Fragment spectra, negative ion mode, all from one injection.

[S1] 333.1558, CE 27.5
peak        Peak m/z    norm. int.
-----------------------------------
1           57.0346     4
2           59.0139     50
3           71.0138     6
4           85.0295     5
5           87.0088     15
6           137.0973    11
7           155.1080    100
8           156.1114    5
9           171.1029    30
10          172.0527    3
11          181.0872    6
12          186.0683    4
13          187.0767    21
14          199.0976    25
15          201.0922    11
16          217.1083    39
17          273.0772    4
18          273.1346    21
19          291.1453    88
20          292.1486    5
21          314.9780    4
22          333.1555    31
Ion formula C15H25O8-; adduct and structure open.
Fragment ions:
57.0346 C3H5O-
59.0139 C2H3O2-
71.0138 C3H3O2-
85.0295 C4H5O2-
87.0088 C3H3O3-
137.0973 C9H13O-
155.1080 C9H15O2-
171.1029 C9H15O3-
181.0872 C10H13O3-
187.0767 C12H11O2-
199.0976 C10H15O4-
201.0922 C13H13O2-
217.1083 C10H17O5-
273.1346 C13H21O6-
291.1453 C13H23O7-
333.1555 C15H25O8- (precursor)

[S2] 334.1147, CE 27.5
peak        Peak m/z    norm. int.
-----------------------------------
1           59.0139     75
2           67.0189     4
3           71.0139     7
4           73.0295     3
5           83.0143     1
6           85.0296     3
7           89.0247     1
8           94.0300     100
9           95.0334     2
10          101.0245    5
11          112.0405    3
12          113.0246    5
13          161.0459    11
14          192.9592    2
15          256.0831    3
Ion formula C13H20NO9-; adduct and structure open.
Fragment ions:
59.0139 C2H3O2-
71.0139 C3H3O2-
94.0300 C5H4NO-
101.0245 C4H5O3-
113.0246 C5H5O3-
161.0459 C6H9O5-

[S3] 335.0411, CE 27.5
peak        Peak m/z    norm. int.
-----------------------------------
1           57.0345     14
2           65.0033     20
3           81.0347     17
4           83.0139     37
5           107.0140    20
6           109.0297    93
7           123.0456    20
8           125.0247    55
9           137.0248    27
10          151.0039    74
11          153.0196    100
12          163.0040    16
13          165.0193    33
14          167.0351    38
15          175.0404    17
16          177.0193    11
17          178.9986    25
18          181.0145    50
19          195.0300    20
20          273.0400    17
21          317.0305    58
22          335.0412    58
C15H11O9-; most likely C15H12O9 as [M-H]-. No structure assigned.
Fragment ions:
57.0345 C3H5O-
65.0033 C4HO-
81.0347 C5H5O-
83.0139 C4H3O2-
109.0297 C6H5O2-
123.0456 C7H7O2-
125.0247 C6H5O3-
137.0248 C7H5O3-
153.0196 C7H5O4-
165.0193 C8H5O4-
167.0351 C8H7O4-
175.0404 C10H7O3-
177.0193 C9H5O4-
181.0145 C8H5O5-
195.0300 C9H7O5-
273.0400 C14H9O6-
317.0305 C15H9O8-
335.0412 C15H11O9- (precursor)

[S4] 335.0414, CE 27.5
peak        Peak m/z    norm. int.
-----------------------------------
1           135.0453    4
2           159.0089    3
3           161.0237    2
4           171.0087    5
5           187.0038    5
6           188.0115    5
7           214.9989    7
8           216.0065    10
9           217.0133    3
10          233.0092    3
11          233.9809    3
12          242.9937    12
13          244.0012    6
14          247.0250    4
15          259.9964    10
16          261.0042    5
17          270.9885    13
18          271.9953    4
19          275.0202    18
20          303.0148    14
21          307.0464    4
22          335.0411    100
Ion formula C15H11O9-; adduct and structure open.
Fragment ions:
135.0453 C8H7O2-
161.0237 C9H5O3-
247.0250 C12H7O6-
275.0202 C13H7O7-
307.0464 C14H11O8-
335.0411 C15H11O9- (precursor)

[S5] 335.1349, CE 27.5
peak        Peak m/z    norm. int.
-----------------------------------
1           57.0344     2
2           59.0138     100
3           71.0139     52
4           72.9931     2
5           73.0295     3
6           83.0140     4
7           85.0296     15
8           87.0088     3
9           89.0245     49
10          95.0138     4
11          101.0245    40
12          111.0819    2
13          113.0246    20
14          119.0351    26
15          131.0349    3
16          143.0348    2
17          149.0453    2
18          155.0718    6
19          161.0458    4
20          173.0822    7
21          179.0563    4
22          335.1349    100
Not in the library, but it fragments like 2-methylidene-4-[(2R,3R,4S,5S,6R)-3,4,5-trihydroxy-6-(hydroxymethyl)oxan-2-yl]oxybutanoic acid (C=C(CCOC1OC(CO)C(O)C(O)C1O)C(=O)O) offset by +58.0419 = +C3H6O. Formula C14H24O9, [M-H]-.
Fragment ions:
57.0344 C3H5O-
59.0138 C2H3O2-
71.0139 C3H3O2-
72.9931 C2HO3-
73.0295 C3H5O2-
83.0140 C4H3O2-
85.0296 C4H5O2-
87.0088 C3H3O3-
89.0245 C3H5O3-
95.0138 C5H3O2-
101.0245 C4H5O3-
113.0246 C5H5O3-
119.0351 C4H7O4-
131.0349 C5H7O4-
143.0348 C6H7O4-
155.0718 C8H11O3-
173.0822 C8H13O4-
335.1349 C14H23O9- (precursor)

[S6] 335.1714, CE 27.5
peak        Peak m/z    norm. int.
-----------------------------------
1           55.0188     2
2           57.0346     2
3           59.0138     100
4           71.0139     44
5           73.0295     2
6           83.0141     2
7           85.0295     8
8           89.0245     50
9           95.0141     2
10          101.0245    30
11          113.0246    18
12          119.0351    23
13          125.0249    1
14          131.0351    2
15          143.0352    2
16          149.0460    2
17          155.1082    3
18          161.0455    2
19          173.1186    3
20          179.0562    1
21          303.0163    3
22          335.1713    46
Ion formula C15H27O8-; adduct and structure open.
Fragment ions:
59.0138 C2H3O2-
71.0139 C3H3O2-
85.0295 C4H5O2-
89.0245 C3H5O3-
101.0245 C4H5O3-
113.0246 C5H5O3-
119.0351 C4H7O4-
335.1713 C15H27O8- (precursor)

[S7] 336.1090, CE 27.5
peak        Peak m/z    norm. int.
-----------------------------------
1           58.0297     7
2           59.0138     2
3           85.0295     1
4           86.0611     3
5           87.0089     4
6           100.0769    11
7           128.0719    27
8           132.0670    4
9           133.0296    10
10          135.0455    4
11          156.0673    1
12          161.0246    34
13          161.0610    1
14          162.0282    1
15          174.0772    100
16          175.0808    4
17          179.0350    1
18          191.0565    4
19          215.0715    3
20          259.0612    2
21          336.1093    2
Ion formula C16H18NO7-; adduct and structure open.
Fragment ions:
58.0297 C2H4NO-
100.0769 C5H10NO-
128.0719 C6H10NO2-
132.0670 C5H10NO3-
133.0296 C8H5O2-
135.0455 C8H7O2-
161.0246 C9H5O3-
174.0772 C7H12NO4-
191.0565 C7H11O6-
336.1093 C16H18NO7- (precursor)

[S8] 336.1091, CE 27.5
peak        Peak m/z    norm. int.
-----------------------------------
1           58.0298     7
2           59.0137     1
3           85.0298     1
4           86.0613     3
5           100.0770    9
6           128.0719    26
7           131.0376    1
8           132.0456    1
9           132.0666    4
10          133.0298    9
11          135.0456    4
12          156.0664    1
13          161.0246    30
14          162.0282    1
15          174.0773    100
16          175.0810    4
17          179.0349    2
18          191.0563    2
Ion formula C16H18NO7-; adduct and structure open.
Fragment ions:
58.0298 C2H4NO-
100.0770 C5H10NO-
128.0719 C6H10NO2-
133.0298 C8H5O2-
161.0246 C9H5O3-
174.0773 C7H12NO4-

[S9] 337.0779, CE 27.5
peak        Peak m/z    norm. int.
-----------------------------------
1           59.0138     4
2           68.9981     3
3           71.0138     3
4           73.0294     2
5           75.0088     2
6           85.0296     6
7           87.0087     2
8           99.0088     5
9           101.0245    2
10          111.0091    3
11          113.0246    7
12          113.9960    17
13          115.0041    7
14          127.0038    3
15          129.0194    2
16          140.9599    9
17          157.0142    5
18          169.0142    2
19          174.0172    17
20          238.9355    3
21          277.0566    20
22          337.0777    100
[M-H]- of C12H18O11. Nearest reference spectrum ascorbyl glucoside, O=C1OC(C(O)CO)C(O)=C1OC1OC(CO)C(O)C(O)C1O; the fit is partial, so an isomer is as likely.
Fragment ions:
59.0138 C2H3O2-
68.9981 C3HO2-
71.0138 C3H3O2-
73.0294 C3H5O2-
75.0088 C2H3O3-
85.0296 C4H5O2-
87.0087 C3H3O3-
99.0088 C4H3O3-
101.0245 C4H5O3-
111.0091 C5H3O3-
113.0246 C5H5O3-
113.9960 C4H2O4-•
115.0041 C4H3O4-
127.0038 C5H3O4-
129.0194 C5H5O4-
157.0142 C6H5O5-
169.0142 C7H5O5-
174.0172 C6H6O6-•
277.0566 C10H13O9-
337.0777 C12H17O11- (precursor)

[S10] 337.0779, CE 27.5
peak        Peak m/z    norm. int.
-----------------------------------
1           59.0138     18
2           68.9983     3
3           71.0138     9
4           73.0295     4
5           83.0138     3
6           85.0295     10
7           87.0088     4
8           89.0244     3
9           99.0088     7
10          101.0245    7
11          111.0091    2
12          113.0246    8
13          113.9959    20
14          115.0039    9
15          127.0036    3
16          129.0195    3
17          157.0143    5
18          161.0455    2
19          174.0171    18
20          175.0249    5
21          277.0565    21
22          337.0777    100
ascorbyl glucoside, C12H18O11, [M-H]-, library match (level 2). SMILES O=C1OC(C(O)CO)C(O)=C1OC1OC(CO)C(O)C(O)C1O No standard was run, so an isomer is possible.
Fragment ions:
59.0138 C2H3O2-
68.9983 C3HO2-
71.0138 C3H3O2-
73.0295 C3H5O2-
83.0138 C4H3O2-
85.0295 C4H5O2-
87.0088 C3H3O3-
89.0244 C3H5O3-
99.0088 C4H3O3-
101.0245 C4H5O3-
111.0091 C5H3O3-
113.0246 C5H5O3-
113.9959 C4H2O4-•
115.0039 C4H3O4-
127.0036 C5H3O4-
129.0195 C5H5O4-
157.0143 C6H5O5-
174.0171 C6H6O6-•
277.0565 C10H13O9-
337.0777 C12H17O11- (precursor)

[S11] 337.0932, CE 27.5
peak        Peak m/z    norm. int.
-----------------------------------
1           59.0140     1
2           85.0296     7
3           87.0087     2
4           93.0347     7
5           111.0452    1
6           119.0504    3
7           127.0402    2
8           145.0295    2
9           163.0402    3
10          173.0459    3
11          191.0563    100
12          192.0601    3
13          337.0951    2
1,3,4-trihydroxy-5-[(E)-3-(4-hydroxyphenyl)prop-2-enoyl]oxycyclohexane-1-carboxylic acid, C16H18O8, [M-H]-, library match (level 2). SMILES OC1C(O)CC(O)(C(=O)O)CC1OC(=O)C=Cc1ccc(O)cc1.
Fragment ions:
93.0347 C6H5O-
111.0452 C6H7O2-
163.0402 C9H7O3- coumarate
173.0459 C7H9O5-
191.0563 C7H11O6- quinate
337.0951 C16H17O8- (precursor)

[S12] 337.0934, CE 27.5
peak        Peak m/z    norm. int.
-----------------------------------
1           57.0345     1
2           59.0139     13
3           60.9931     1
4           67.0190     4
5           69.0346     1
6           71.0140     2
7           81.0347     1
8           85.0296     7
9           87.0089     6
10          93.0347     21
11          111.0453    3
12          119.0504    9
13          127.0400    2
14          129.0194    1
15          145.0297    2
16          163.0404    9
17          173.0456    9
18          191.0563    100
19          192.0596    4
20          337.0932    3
Level 3: C16H18O8 | [M-H]- | 1,3,4-trihydroxy-5-[(E)-3-(4-hydroxyphenyl)prop-2-enoyl]oxycyclohexane-1-carboxylic acid or isomer | O=C(C=Cc1ccc(O)cc1)OC1CC(O)(C(=O)O)CC(O)C1O.
Fragment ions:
93.0347 C6H5O-
111.0453 C6H7O2-
163.0404 C9H7O3-
173.0456 C7H9O5-
191.0563 C7H11O6-
337.0932 C16H17O8- (precursor)

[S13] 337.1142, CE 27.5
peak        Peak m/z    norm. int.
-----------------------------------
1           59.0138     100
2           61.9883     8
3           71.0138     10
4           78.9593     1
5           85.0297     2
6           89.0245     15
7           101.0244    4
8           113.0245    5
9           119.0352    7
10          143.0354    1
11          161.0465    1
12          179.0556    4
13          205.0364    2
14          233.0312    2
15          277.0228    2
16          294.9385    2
Ion formula C13H21O10-; adduct and structure open.
Fragment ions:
59.0138 C2H3O2-
71.0138 C3H3O2-
89.0245 C3H5O3-
101.0244 C4H5O3-
113.0245 C5H5O3-
119.0352 C4H7O4-

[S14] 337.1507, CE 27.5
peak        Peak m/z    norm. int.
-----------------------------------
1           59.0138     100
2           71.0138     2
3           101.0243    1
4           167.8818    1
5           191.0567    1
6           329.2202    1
Ion formula C14H25O9-; adduct and structure open.
Fragment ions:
59.0138 C2H3O2-

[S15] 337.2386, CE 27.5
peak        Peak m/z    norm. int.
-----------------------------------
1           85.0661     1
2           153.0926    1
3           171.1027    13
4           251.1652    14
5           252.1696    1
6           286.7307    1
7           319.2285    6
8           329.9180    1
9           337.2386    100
C20H33O4-; most likely C20H34O4 as [M-H]-. No structure assigned.
Structure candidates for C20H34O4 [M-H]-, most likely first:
8-[2-(3-hydroxyhept-1-enyl)-5-oxocyclopentyl]octanoic acid, CCCCC(O)C=CC1CCC(=O)C1CCCCCCCC(=O)O: 18%
CCCCC(O)CC=CC1CCC(=O)C1CCCCCCC(=O)O: 15%
none of these: 67%
Fragment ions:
85.0661 C5H9O-
153.0926 C9H13O2-
171.1027 C9H15O3-
251.1652 C15H23O3-
319.2285 C20H31O3-
337.2386 C20H33O4- (precursor)

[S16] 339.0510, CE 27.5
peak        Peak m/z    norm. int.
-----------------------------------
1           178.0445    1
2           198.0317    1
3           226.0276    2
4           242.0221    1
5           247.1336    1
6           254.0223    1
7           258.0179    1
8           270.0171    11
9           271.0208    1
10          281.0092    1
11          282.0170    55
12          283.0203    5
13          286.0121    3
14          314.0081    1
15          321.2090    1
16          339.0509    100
C18H11O7-; most likely C18H12O7 as [M-H]-. No structure assigned.
Structure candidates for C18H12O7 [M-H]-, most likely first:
COc1ccc(O)c2c(=O)c3c(O)cc4c(c3oc12)C1C=COC1O4: 33%
COc1cc2c(c3oc4c(O)ccc(O)c4c(=O)c13)C1C=COC1O2: 16%
none of these: 51%

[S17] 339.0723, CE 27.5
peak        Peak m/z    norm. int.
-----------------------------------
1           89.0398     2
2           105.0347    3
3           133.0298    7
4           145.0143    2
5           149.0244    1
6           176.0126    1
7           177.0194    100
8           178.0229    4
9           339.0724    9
C15H16O9, seen as [M-H]-. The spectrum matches Esculin, O=c1ccc2cc(OC3OC(CO)C(O)C(O)C3O)c(O)cc2o1 (MSI level 2). Alternative with the same formula: Cichoriin (O=c1ccc2cc(O)c(OC3OC(CO)C(O)C(O)C3O)cc2o1).
Fragment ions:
89.0398 C7H5-
105.0347 C7H5O-
133.0298 C8H5O2-
149.0244 C8H5O3-
177.0194 C9H5O4-
339.0724 C15H15O9- (precursor)

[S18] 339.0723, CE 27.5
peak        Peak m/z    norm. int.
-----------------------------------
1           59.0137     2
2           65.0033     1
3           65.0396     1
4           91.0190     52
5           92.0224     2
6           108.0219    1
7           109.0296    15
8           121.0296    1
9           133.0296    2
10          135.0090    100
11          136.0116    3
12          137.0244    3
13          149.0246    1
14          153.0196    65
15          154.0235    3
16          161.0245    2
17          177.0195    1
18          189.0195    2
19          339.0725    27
C15H15O9-; most likely C15H16O9 as [M-H]-. No structure assigned.
Fragment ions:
109.0296 C6H5O2-
153.0196 C7H5O4-
339.0725 C15H15O9- (precursor)

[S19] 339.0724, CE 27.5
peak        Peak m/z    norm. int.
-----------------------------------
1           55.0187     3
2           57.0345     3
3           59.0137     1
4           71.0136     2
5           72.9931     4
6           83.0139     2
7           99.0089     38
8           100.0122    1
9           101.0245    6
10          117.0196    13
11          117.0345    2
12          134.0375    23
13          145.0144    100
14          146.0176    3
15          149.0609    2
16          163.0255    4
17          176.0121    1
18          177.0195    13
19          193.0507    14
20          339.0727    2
C15H15O9-; most likely C15H16O9 as [M-H]-. No structure assigned.
Structure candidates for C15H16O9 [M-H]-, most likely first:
COc1cc(C=CC(=O)OC(CC(O)C(=O)O)C(=O)O)ccc1O (in silico): 16%
none of these: 84%
Fragment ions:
99.0089 C4H3O3-
101.0245 C4H5O3-
117.0196 C4H5O4-
134.0375 C8H6O2-•
145.0144 C5H5O5-
177.0195 C9H5O4-
193.0507 C10H9O4-
339.0727 C15H15O9- (precursor)

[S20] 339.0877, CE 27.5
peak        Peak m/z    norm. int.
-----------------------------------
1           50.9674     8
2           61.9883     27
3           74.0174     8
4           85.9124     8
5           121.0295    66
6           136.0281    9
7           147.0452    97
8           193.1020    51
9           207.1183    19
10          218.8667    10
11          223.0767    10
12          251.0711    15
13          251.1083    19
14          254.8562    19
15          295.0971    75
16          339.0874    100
Ion formula C19H15O6-; adduct and structure open.
Fragment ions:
121.0295 C7H5O2-
147.0452 C9H7O2-
193.1020 C15H13-
207.1183 C16H15-
223.0767 C15H11O2-
251.0711 C16H11O3-
251.1083 C17H15O2-
295.0971 C18H15O4-
339.0874 C19H15O6- (precursor)

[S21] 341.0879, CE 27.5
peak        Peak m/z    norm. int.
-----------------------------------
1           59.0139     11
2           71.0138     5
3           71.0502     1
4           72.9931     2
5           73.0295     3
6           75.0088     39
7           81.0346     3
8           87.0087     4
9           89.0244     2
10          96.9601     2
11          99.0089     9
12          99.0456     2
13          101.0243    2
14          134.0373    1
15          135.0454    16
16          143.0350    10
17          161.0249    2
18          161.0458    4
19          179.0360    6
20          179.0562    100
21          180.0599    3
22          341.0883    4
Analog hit: 2-[(E)-3-(3,4-dihydroxyphenyl)prop-2-enoyl]oxy-3,4-dihydroxy-2-methylbutanoic acid | CC(OC(=O)C=Cc1ccc(O)c(O)c1)(C(=O)O)C(O)CO | [M-H]- | delta +30.0106 | +CH2O. That gives C15H18O9 ([M-H]-). The scaffold is a hypothesis.
Fragment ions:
59.0139 C2H3O2-
71.0138 C3H3O2-
73.0295 C3H5O2-
75.0088 C2H3O3-
87.0087 C3H3O3-
89.0244 C3H5O3-
99.0456 C5H7O2-
101.0243 C4H5O3-
135.0454 C8H7O2-
161.0249 C9H5O3-
179.0360 C9H7O4-
179.0562 C6H11O6-
341.0883 C15H17O9- (precursor)

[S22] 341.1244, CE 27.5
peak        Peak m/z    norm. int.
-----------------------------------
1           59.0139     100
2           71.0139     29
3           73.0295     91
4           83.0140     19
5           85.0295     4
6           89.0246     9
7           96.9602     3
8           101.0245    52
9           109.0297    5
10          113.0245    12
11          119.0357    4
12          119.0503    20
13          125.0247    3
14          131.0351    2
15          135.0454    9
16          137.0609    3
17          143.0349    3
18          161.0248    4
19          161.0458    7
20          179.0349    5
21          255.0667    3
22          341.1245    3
C16H21O8-; most likely C16H22O8 as [M-H]-. No structure assigned. Class: Organooxygen compounds.
Fragment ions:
59.0139 C2H3O2-
71.0139 C3H3O2-
73.0295 C3H5O2-
83.0140 C4H3O2-
89.0246 C3H5O3-
101.0245 C4H5O3-
109.0297 C6H5O2-
113.0245 C5H5O3-
119.0357 C4H7O4-
119.0503 C8H7O-
135.0454 C8H7O2-
161.0248 C9H5O3-
161.0458 C6H9O5-
179.0349 C9H7O4-
341.1245 C16H21O8- (precursor)

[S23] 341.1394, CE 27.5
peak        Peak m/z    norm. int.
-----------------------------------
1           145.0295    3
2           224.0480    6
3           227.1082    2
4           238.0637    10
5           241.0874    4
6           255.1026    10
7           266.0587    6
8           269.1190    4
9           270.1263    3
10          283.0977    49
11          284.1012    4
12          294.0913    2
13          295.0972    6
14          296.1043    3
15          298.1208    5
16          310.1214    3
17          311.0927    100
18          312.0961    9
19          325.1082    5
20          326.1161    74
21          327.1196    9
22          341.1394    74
Level 3: related to the [M-H]- ion of 3-(3,4-dimethoxyphenyl)-6-hydroxy-4-methyl-2H-chromen-2-one, COc1ccc(-c2c(C)c3cc(O)ccc3oc2=O)cc1OC, with +C2H6 (+30.0470 Da). Ion C20H21O5-, neutral C20H22O5. The link is tentative.
Fragment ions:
255.1026 C16H15O3-
269.1190 C17H17O3-
283.0977 C17H15O4-
295.0972 C18H15O4-
311.0927 C18H15O5-
325.1082 C19H17O5-
326.1161 C19H18O5-•
341.1394 C20H21O5- (precursor)

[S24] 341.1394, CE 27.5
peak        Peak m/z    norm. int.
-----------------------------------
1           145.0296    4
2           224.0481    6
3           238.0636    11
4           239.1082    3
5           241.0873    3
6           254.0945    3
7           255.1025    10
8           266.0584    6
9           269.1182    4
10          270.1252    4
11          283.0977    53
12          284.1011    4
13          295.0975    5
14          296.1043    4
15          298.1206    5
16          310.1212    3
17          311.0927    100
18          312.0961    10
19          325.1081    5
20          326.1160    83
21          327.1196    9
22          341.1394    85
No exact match. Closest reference: 3-(3,4-dimethoxyphenyl)-6-hydroxy-4-methyl-2H-chromen-2-one, COc1ccc(-c2c(C)c3cc(O)ccc3oc2=O)cc1OC ([M-H]- 311.0925), shifted by +30.0470 (+C2H6). That gives C20H22O5 ([M-H]-). Treat the relationship as a lead only.
Fragment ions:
238.0636 C15H10O3-•
239.1082 C16H15O2-
255.1025 C16H15O3-
269.1182 C17H17O3-
283.0977 C17H15O4-
295.0975 C18H15O4-
311.0927 C18H15O5-
325.1081 C19H17O5-
326.1160 C19H18O5-•
341.1394 C20H21O5- (precursor)

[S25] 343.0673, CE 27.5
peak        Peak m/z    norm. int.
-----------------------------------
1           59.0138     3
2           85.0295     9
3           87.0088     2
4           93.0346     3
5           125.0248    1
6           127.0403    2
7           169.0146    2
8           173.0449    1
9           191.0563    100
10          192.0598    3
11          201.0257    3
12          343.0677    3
Putatively Theogallin (C14H16O10, [M-H]-): O=C(OC1CC(O)(C(=O)O)CC(O)C1O)c1cc(O)c(O)c(O)c1.
Fragment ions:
85.0295 C4H5O2-
93.0346 C6H5O-
125.0248 C6H5O3-
127.0403 C6H7O3-
169.0146 C7H5O5- gallate
173.0449 C7H9O5-
191.0563 C7H11O6- quinate
343.0677 C14H15O10- (precursor)

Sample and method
Species named by the depositors: Stachyurus yunnanensis
Acquired on: Q Exactive
Project: Reference metabolome of Stachyurus yunnanensis, several tissues, redundant spectra removed
